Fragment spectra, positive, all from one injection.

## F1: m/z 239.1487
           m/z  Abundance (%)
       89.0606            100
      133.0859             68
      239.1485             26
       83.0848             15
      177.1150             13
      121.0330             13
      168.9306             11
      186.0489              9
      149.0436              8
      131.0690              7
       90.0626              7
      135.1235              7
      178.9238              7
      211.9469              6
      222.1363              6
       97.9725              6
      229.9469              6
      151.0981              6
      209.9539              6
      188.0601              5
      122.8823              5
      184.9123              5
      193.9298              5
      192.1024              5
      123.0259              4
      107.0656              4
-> Fragment formulas: 133.0859 C6H13O3+, 89.0606 C4H9O2+, 83.0848 C6H11+. Likely formula C10H22O6 ([M+H]+, ion C10H23O6+). (p = 0.94). Retention time: 82 s.
Structure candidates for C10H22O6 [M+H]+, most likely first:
  pentaethylene glycol, OCCOCCOCCOCCOCCO, p=43%
  something else, p=57%

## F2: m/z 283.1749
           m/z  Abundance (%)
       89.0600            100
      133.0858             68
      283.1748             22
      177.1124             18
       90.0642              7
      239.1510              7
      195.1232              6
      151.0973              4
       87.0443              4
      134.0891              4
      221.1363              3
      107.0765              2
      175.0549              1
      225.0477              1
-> The precursor loses C4H8O2 (C4H8O2) to 195.1232. C12H26O7, seen as [M+H]+. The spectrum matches Hexaethylene glycol, OCCOCCOCCOCCOCCOCCO (MSI level 2). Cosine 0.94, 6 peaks. Retention time: 136 s.

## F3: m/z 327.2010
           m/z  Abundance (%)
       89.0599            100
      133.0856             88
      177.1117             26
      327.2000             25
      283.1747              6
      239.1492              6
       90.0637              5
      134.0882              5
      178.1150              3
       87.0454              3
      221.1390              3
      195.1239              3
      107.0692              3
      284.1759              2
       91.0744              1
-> Assigned ions: 133.0856 C6H13O3+, 89.0599 C4H9O2+. Ion formula C14H31O8+; adduct and structure open. (p = 1.00). Retention time: 143 s.

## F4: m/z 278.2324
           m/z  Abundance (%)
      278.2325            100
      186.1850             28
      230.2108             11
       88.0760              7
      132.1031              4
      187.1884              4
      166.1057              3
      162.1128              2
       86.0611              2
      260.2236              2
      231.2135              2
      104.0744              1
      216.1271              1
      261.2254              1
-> Main product ions: 230.2108 C13H28NO2+, 186.1850 C11H24NO+, 162.1128 C7H16NO3+, 88.0760 C4H10NO+. Likely formula C14H31NO4 ([M+H]+, ion C14H32NO4+). Class: Organonitrogen compounds. (p = 0.90). Retention time: 177 s.
Structure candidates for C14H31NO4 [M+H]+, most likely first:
  CCCCCCCC[N+]([O-])(CCO)CCOCCO (in silico), p=18%
  3-[2,3-dihydroxypropyl(octyl)amino]propane-1,2-diol, CCCCCCCCN(CC(O)CO)CC(O)CO, p=4%
  something else, p=78%

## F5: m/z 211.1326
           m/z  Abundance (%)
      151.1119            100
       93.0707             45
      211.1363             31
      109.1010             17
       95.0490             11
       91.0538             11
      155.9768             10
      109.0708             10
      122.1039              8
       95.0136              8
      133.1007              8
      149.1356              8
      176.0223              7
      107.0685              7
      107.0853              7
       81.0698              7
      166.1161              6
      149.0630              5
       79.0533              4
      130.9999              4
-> Ion formula C12H19O3+; adduct and structure open. (p = 1.00). Retention time: 187 s.

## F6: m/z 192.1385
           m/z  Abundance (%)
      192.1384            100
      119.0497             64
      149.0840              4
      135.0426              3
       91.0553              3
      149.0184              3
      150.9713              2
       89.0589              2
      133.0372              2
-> Peaks explained: 119.0497 C8H7O+, 91.0553 C7H7+. Ion formula C12H18NO+; adduct and structure open. Class: Benzene and substituted derivatives. (p = 1.00). Retention time: 190 s.

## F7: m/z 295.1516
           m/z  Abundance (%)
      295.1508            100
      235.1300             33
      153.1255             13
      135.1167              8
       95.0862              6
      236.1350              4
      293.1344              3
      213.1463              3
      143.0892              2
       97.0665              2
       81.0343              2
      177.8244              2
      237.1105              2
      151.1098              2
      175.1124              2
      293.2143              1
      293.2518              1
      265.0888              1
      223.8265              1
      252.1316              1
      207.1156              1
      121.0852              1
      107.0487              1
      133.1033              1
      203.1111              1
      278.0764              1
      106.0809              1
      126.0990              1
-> Fragments: 235.1300 C12H20NaO3+, 153.1255 C8H18NaO+. Likely formula C14H24O5 ([M+Na]+, ion C14H24NaO5+). (p = 0.91). Retention time: 192 s.
Structure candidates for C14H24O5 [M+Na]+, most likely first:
  CC(=O)OC1CC(C(C)(C)O)C(OC(C)=O)CC1C, p=32%
  CC(=O)OCC(C)C1OCC(OC(C)=O)C(C)C1C, p=5%
  CCC1(C(C)C)OC(OC(C)=O)C(OC(C)=O)C1C, p=5%
  [(3R,4S)-2-acetyloxy-4,5,5-triethyloxolan-3-yl] acetate, CCC1C(OC(C)=O)C(OC(C)=O)OC1(CC)CC, p=4%
  something else, p=54%

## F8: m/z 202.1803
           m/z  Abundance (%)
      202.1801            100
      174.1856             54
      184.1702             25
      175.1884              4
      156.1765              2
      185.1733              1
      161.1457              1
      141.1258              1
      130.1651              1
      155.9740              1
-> Fragment formulas: 184.1702 C11H22NO+, 174.1856 C10H24NO+. Likely formula C11H23NO2 ([M+H]+, ion C11H24NO2+). (p = 0.97). Retention time: 198 s.
Structure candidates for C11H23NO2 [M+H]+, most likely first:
  CCCCCCCCN(C=O)CCO (in silico), p=18%
  something else, p=82%

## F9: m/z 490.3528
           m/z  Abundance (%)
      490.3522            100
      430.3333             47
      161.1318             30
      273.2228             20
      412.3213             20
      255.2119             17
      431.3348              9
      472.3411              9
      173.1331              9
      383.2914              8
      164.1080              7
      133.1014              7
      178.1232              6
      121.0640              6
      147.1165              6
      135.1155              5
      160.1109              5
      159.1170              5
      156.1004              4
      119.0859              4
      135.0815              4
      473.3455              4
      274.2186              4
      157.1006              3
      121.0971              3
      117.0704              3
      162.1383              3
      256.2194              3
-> Peaks explained: 430.3333 C27H44NO3+, 412.3213 C27H42NO2+, 161.1318 C12H17+. Likely formula C29H47NO5 ([M+H]+, ion C29H48NO5+). Class: Steroids and steroid derivatives. (p = 0.91). Retention time: 208 s.
Structure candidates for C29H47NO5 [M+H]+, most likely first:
  CC(=O)OC1CC(CO)CNC12OC1CC3C4CCC5CC(O)CCC5(C)C4CCC3(C)C1C2C (in silico), p=15%
  CC(=O)OC1CCC2(C)C(CCC3C2CCC2(C)C3CC3OC4(NCC(CO)CC4O)C(C)C32)C1 (in silico), p=3%
  something else, p=82%

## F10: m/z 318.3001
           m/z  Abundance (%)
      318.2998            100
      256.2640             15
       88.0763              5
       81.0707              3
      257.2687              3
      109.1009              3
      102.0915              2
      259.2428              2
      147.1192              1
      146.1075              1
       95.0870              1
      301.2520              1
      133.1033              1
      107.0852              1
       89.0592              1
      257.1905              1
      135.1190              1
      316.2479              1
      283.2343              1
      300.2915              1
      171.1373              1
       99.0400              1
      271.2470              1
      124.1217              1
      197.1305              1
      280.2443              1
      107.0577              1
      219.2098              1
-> Ion formula C18H40NO3+; adduct and structure open. (p = 0.99). Retention time: 248 s.

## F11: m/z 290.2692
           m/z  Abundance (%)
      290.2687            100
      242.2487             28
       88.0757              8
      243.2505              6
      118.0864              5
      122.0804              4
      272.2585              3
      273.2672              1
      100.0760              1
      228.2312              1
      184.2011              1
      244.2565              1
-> Main product ions: 242.2487 C15H32NO+, 88.0757 C4H10NO+. Likely formula C16H35NO3 ([M+H]+, ion C16H36NO3+). Class: Organonitrogen compounds. (p = 0.81). Retention time: 252 s.
Structure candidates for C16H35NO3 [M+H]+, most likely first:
  N,N-bis(2-hydroxyethyl)dodecan-1-amine oxide, CCCCCCCCCCCC[N+]([O-])(CCO)CCO, p=46%
  something else, p=54%

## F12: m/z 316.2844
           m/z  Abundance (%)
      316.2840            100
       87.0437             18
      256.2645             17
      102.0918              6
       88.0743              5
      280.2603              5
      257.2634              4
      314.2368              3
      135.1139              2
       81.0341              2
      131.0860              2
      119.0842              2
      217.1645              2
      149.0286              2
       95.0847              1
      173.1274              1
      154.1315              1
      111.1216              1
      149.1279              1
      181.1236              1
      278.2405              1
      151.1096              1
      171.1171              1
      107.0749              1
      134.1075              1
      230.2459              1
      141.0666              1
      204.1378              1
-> Peaks explained: 256.2645 C16H34NO+, 102.0918 C5H12NO+, 87.0437 C4H7O2+. Ion formula C18H38NO3+; adduct and structure open. (p = 1.00). Retention time: 268 s.

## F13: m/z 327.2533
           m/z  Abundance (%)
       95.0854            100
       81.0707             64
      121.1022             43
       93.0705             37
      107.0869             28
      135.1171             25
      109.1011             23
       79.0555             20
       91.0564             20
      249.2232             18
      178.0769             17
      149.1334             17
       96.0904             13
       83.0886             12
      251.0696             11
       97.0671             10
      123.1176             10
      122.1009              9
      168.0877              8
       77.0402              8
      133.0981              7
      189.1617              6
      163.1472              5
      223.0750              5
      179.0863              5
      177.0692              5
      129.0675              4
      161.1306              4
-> Ion formula C19H35O4+; adduct and structure open. Another ion of the same compound would help confirm this. (p = 0.91). Retention time: 275 s.

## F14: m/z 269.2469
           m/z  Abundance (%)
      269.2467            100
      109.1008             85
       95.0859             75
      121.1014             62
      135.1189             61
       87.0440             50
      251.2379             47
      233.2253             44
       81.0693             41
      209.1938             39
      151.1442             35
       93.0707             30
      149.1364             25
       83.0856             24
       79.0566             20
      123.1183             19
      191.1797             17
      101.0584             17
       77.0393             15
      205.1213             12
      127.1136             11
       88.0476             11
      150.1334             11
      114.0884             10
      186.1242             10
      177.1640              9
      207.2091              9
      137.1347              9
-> Fragments: 251.2379 C17H31O+, 121.1014 C9H13+, 109.1008 C8H13+, 95.0859 C7H11+, 87.0440 C4H7O2+, 81.0693 C6H9+. Ion formula C17H33O2+; adduct and structure open. (p = 0.96). Retention time: 277 s.
Structure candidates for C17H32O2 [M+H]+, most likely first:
  CCC1(O)CCC2C(C)(C)CCCC2(C)C1CCO, p=33%
  CC(C)C1C(O)CC2C(C)(C)CCCC2(C)C1CO, p=7%
  CC(O)CC1C(C)(O)CCC2C(C)(C)CCCC21C, p=4%
  something else, p=56%

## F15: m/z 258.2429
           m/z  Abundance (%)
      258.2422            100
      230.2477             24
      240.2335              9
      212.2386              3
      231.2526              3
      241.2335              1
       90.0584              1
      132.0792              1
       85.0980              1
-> Likely formula C15H31NO2 ([M+H]+, ion C15H32NO2+). (p = 0.95). Retention time: 279 s.

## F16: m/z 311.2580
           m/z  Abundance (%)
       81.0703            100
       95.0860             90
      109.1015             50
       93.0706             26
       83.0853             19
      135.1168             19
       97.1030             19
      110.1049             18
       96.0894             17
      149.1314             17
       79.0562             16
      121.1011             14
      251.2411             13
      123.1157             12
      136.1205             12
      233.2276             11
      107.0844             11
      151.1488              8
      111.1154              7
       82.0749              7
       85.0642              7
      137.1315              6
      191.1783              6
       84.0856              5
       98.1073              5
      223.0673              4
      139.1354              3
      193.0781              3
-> Main product ions: 109.1015 C8H13+, 95.0860 C7H11+, 81.0703 C6H9+. Ion formula C19H35O3+; adduct and structure open. Class: Fatty Acyls. (p = 1.00). Retention time: 316 s.

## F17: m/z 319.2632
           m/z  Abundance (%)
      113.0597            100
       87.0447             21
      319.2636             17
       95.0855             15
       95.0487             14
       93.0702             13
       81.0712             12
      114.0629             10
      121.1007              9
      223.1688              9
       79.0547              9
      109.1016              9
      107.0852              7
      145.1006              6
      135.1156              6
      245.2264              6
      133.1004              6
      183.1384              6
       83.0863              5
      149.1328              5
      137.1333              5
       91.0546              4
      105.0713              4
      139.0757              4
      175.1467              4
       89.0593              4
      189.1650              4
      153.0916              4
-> Main product ions: 113.0597 C6H9O2+, 87.0447 C4H7O2+. Ion formula C21H35O2+; adduct and structure open. (p = 1.00). Retention time: 322 s.

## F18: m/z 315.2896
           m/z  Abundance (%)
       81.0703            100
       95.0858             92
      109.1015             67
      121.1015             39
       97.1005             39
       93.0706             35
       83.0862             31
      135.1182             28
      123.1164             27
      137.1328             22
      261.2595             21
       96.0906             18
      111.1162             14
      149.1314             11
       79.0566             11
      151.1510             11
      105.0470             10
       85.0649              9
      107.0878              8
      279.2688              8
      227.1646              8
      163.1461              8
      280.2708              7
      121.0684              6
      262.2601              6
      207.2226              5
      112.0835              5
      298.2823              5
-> Main product ions: 95.0858 C7H11+, 81.0703 C6H9+. Likely formula C19H38O3 ([M+H]+, ion C19H39O3+). (p = 0.92). Retention time: 323 s.

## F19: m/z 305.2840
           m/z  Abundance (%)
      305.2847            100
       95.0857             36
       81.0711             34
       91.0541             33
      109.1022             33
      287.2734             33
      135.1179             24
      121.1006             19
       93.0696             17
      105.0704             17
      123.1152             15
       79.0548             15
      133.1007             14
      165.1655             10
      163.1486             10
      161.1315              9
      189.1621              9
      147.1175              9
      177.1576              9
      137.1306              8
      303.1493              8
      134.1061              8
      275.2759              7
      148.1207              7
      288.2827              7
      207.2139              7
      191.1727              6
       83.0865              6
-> Peaks explained: 287.2734 C21H35+, 135.1179 C10H15+, 121.1006 C9H13+, 109.1022 C8H13+, 95.0857 C7H11+, 91.0541 C7H7+. Ion formula C21H37O+; adduct and structure open. (p = 0.99). Retention time: 331 s.

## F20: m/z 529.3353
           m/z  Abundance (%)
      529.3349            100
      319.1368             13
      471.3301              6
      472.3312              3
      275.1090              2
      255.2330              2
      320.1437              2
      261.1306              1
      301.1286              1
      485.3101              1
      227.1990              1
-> Fragment formulas: 471.3301 C24H48NaO7+, 319.1368 C12H24NaO8+, 261.1306 C10H22NaO6+, 255.2330 C16H31O2+. Likely formula C26H50O9 ([M+Na]+, ion C26H50NaO9+). (p = 0.99). Retention time: 342 s.
Structure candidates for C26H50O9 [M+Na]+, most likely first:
  CCCCCCCCCCCCCC(=O)OCCOCCOCCOCCOCCOCC(=O)O (in silico), p=21%
  something else, p=79%

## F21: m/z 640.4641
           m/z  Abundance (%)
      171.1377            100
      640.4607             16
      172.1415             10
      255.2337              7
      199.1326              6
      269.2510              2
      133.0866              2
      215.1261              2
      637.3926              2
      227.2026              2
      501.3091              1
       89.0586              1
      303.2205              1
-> Fragments: 199.1326 C11H19O3+, 171.1377 C10H19O2+. Likely formula C32H62O11 ([M+NH4]+, ion C32H66NO11+). Class: Fatty Acyls. (p = 0.96). Retention time: 351 s.
Structure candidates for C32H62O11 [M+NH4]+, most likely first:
  CCCCCCCC(=O)OCCOCCOCCOCCOCCOCCOCCOCCOC(=O)CCCCCCC, p=49%
  CCCCCCCC(=O)OCCOCCOCCOCCOCCOCCOCCOCCOC(=O)C(CC)CCCC, p=5%
  something else, p=46%

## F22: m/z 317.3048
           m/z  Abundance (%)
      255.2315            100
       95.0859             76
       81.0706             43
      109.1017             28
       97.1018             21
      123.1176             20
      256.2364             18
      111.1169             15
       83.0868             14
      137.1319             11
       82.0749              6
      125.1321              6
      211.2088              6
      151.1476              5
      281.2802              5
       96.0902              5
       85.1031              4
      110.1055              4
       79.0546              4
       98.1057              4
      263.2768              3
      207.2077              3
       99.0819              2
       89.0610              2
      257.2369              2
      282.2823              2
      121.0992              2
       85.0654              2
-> Peaks explained: 255.2315 C16H31O2+, 123.1176 C9H15+, 109.1017 C8H13+, 97.1018 C7H13+, 95.0859 C7H11+, 81.0706 C6H9+. Likely formula C19H40O3 ([M+H]+, ion C19H41O3+). (p = 0.97). Retention time: 352 s.

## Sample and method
Source: Homo sapiens
Mass spectrometer: maXis
Study design: Stool or swab samples from American Gut Project participants were compared by dietary plant diversity: people eating more than 30 types of plants per week versus fewer than 10. Untargeted LC-MS data were processed with MZmine for feature-based molecular networking.
Method: maXis QTOF LC-MS
Study: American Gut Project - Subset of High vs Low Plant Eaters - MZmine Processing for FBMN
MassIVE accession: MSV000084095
